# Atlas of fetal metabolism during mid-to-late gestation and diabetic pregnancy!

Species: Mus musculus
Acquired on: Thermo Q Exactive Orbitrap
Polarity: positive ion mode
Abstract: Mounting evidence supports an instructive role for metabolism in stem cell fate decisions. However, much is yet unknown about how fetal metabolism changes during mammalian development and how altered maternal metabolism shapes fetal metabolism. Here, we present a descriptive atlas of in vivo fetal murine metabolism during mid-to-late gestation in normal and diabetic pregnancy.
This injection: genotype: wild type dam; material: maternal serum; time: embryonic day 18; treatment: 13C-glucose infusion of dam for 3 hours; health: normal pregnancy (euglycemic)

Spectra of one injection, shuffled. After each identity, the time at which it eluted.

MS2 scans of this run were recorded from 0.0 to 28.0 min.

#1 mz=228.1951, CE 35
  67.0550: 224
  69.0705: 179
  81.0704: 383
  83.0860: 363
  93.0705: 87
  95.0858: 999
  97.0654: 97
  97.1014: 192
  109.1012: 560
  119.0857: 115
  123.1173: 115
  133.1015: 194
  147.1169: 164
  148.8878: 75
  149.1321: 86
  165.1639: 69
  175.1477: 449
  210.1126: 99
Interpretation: The ion is C13H26NO2+. (p = 1.00). RT = 22.92 min.
Peak assignments: 175.1477 = C13H19+ loss of 2 H2O + NH3 | 165.1639 = C12H21+ loss of CH5NO2 | 149.1321 = C11H17+ loss of C2H9NO2 | 147.1169 = C11H15+ loss of C2H11NO2 | 133.1015 = C10H13+ loss of C3H13NO2 | 123.1173 = C9H15+ | 119.0857 = C9H11+ | 109.1012 = C8H13+ | 97.1014 = C7H13+ | 97.0654 = C6H9O+ | 95.0858 = C7H11+ | 93.0705 = C7H9+ | 83.0860 = C6H11+ | 81.0704 = C6H9+ | 69.0705 = C5H9+ | 67.0550 = C5H7+

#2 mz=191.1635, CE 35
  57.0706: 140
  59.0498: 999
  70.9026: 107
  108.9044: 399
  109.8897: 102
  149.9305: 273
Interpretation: C10H23O3+; most likely C10H22O3 as [M+H]+. No structure assigned. (p = 0.95). RT = 23.91 min.
Ranked candidates for C10H22O3 [M+H]+: 19% 1-(1-butoxypropan-2-yloxy)propan-2-ol, CCCCOCC(C)OCC(C)O | 3% 2-(2-butoxypropoxy)propan-1-ol, CCCCOC(C)COC(C)CO | 78% other
Peak assignments: 59.0498 = C3H7O+ | 57.0706 = C4H9+

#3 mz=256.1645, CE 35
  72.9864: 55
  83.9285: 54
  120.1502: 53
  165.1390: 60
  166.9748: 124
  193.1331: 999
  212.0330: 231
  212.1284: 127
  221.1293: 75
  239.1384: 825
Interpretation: C12H22N3O3+; most likely C12H18N2O3 as [M+NH4]+. No structure assigned. (p = 0.93). RT = 18.23 min.
Peak assignments: 239.1384 = C12H19N2O3+ loss of NH3 | 221.1293 = C12H17N2O2+ loss of H2O + NH3 | 212.1284 = C11H18NO3+ loss of CH4N2 | 193.1331 = C11H17N2O+ loss of CH5NO2 | 165.1390 = C10H17N2+ loss of C2H5NO3

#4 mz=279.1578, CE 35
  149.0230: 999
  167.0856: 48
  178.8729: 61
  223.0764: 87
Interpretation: The ion is C16H23O4+. (p = 1.00). RT = 17.75 min.
Ranked candidates for C16H22O4 [M+H]+: 29% Diisobutyl phthalate, CC(C)COC(=O)c1ccccc1C(=O)OCC(C)C | 5% Dibutyl phthalate, CCCCOC(=O)c1ccccc1C(=O)OCCCC | 3% MEHP, CCCCC(CC)COC(=O)c1ccccc1C(=O)O | 63% other
Peak assignments: 167.0856 = C13H11+ | 149.0230 = C8H5O3+

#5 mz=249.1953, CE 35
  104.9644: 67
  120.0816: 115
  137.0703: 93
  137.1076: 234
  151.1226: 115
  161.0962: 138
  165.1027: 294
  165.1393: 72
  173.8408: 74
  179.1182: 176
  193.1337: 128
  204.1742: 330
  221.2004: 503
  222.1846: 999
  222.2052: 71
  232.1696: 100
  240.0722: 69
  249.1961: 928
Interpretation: The ion is C15H25N2O+. (p = 0.92). RT = 23.03 min.
Peak assignments: 249.1961 = precursor | 232.1696 = C15H22NO+ loss of NH3 | 222.1846 = C14H24NO+ loss of HCN | 221.2004 = C14H25N2+ loss of CO | 204.1742 = C14H22N+ loss of CH3NO | 193.1337 = C11H17N2O+ loss of C4H8 | 179.1182 = C10H15N2O+ loss of C5H10 | 165.1393 = C10H17N2+ loss of C5H8O | 165.1027 = C9H13N2O+ loss of C6H12 | 161.0962 = C11H13O+ loss of C4H12N2 | 151.1226 = C9H15N2+ loss of C6H10O | 137.1076 = C8H13N2+ | 137.0703 = C7H9N2O+ | 120.0816 = C8H10N+

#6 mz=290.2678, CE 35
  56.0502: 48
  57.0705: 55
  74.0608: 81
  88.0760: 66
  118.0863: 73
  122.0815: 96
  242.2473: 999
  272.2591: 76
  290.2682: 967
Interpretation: C16H36NO3+; most likely C16H35NO3 as [M+H]+. No structure assigned. Likely class: Organonitrogen compounds. (p = 0.89). RT = 22.92 min.
Ranked candidates for C16H35NO3 [M+H]+: 49% N,N-bis(2-hydroxyethyl)dodecan-1-amine oxide, CCCCCCCCCCCC[N+]([O-])(CCO)CCO | 51% other
Peak assignments: 290.2682 = precursor | 272.2591 = C16H34NO2+ loss of H2O | 242.2473 = C15H32NO+ loss of CH4O2 | 122.0815 = C4H12NO3+ | 118.0863 = C5H12NO2+ | 88.0760 = C4H10NO+ | 74.0608 = C3H8NO+ | 57.0705 = C4H9+ | 56.0502 = C3H6N+

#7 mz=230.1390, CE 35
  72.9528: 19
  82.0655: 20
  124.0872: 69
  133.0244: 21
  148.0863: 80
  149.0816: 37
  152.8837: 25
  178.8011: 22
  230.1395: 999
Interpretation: The ion is C12H16N5+. (p = 0.98). RT = 24.03 min.
Peak assignments: 230.1395 = precursor | 149.0816 = C7H9N4+ loss of C5H7N | 148.0863 = C8H10N3+ loss of C4H6N2 | 124.0872 = C6H10N3+ | 82.0655 = C5H8N+

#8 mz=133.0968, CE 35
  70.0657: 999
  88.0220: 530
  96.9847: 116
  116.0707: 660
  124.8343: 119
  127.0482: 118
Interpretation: C5H13N2O2+; most likely C5H12N2O2 as [M+H]+. No structure assigned. Likely class: Carboxylic acids and derivatives. (p = 0.94). RT = 13.45 min.
Ranked candidates for C5H12N2O2 [M+H]+: 26% Ornithine, NCCCC(N)C(=O)O | 74% other
Peak assignments: 116.0707 = C5H10NO2+ loss of NH3 | 70.0657 = C4H8N+ loss of CH5NO2

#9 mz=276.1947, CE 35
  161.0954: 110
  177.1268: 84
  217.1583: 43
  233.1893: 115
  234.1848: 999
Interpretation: The ion is C17H26NO2+. (p = 0.93). RT = 22.75 min.
Ranked candidates for C17H25NO2 [M+H]+: 10% CC(C)(C)c1cc(C2CC(=O)N2)cc(C(C)(C)C)c1O (in silico) | 3% 3-(3,5-ditert-butyl-2-hydroxyphenyl)prop-2-enamide, CC(C)(C)c1cc(C=CC(N)=O)c(O)c(C(C)(C)C)c1 | 87% other
Peak assignments: 234.1848 = C15H24NO+ loss of C2H2O | 233.1893 = C16H25O+ loss of HNCO | 217.1583 = C15H21O+ loss of C2H5NO | 177.1268 = C12H17O+ loss of C5H9NO | 161.0954 = C11H13O+

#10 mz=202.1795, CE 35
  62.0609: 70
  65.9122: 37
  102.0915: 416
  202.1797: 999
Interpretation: The ion is C11H24NO2+. (p = 0.98). RT = 14.92 min.
Ranked candidates for C11H23NO2 [M+H]+: 24% 4-Hydroxy-1-(2-hydroxyethyl)-2,2,6,6-tetramethylpiperidine, CC1(C)CC(O)CC(C)(C)N1CCO | 76% other
Peak assignments: 202.1797 = precursor | 102.0915 = C5H12NO+ | 62.0609 = C2H8NO+

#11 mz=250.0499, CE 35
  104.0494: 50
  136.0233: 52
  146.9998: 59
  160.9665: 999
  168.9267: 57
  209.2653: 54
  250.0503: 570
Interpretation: The ion is C7H17KNO4S+. Another ion of the same compound would help confirm this. (p = 0.97). RT = 17.22 min.
Peak assignments: 250.0503 = precursor | 160.9665 = C3H6KO3S+ loss of C4H11NO | 104.0494 = C7H6N+
